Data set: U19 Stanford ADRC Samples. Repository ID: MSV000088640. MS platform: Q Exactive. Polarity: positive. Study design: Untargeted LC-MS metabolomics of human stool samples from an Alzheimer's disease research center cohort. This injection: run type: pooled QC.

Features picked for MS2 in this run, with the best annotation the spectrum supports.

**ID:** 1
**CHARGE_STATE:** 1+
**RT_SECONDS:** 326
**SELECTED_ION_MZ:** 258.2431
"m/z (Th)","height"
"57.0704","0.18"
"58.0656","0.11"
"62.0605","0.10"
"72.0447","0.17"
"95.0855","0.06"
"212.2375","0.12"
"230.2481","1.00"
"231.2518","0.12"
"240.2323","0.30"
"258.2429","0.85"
C15H32NO2+; most likely C15H31NO2 as [M+H]+. No structure assigned.
Assigned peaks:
  57.0704 C4H9+
  58.0656 C3H8N+
  62.0605 C2H8NO+ loss of C13H24O
  72.0447 C3H6NO+ loss of C12H26O
  95.0855 C7H11+ loss of C8H21NO2
  212.2375 C14H30N+ loss of CH2O2
  230.2481 C14H32NO+ loss of CO
  240.2323 C15H30NO+ loss of H2O
  258.2429 C15H32NO2+ (precursor)
Candidates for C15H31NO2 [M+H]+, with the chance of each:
  CCCCCCCCCCCCN(C=O)CCO (in silico) (20%)
  not listed (80%)

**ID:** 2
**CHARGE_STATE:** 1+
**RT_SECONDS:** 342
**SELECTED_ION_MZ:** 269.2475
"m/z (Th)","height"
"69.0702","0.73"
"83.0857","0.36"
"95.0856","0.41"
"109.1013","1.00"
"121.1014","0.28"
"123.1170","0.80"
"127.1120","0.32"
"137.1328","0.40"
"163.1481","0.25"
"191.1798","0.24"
C17H33O2+; most likely C17H32O2 as [M+H]+. No structure assigned.
Assigned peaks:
  69.0702 C5H9+
  83.0857 C6H11+ loss of C11H22O2
  95.0856 C7H11+ loss of C10H22O2
  109.1013 C8H13+ loss of C9H20O2
  121.1014 C9H13+ loss of C8H20O2
  123.1170 C9H15+ loss of C8H18O2
  127.1120 C8H15O+ loss of C9H18O
  137.1328 C10H17+ loss of C7H16O2
  191.1798 C14H23+ loss of C3H10O2
Candidates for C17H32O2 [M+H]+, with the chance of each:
  CC(O)CC1C(C)(O)CCC2C(C)(C)CCCC21C (16%)
  not listed (84%)

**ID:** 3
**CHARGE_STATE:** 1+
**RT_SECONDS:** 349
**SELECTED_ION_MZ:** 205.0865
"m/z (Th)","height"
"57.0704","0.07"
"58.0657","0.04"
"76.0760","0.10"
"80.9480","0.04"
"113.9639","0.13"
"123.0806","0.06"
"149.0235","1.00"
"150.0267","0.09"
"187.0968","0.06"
Composition C12H13O3+; not identified further.
Assigned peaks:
  57.0704 C4H9+ loss of C8H4O3
  123.0806 C8H11O+ loss of C4H2O2
  149.0235 C8H5O3+ loss of C4H8
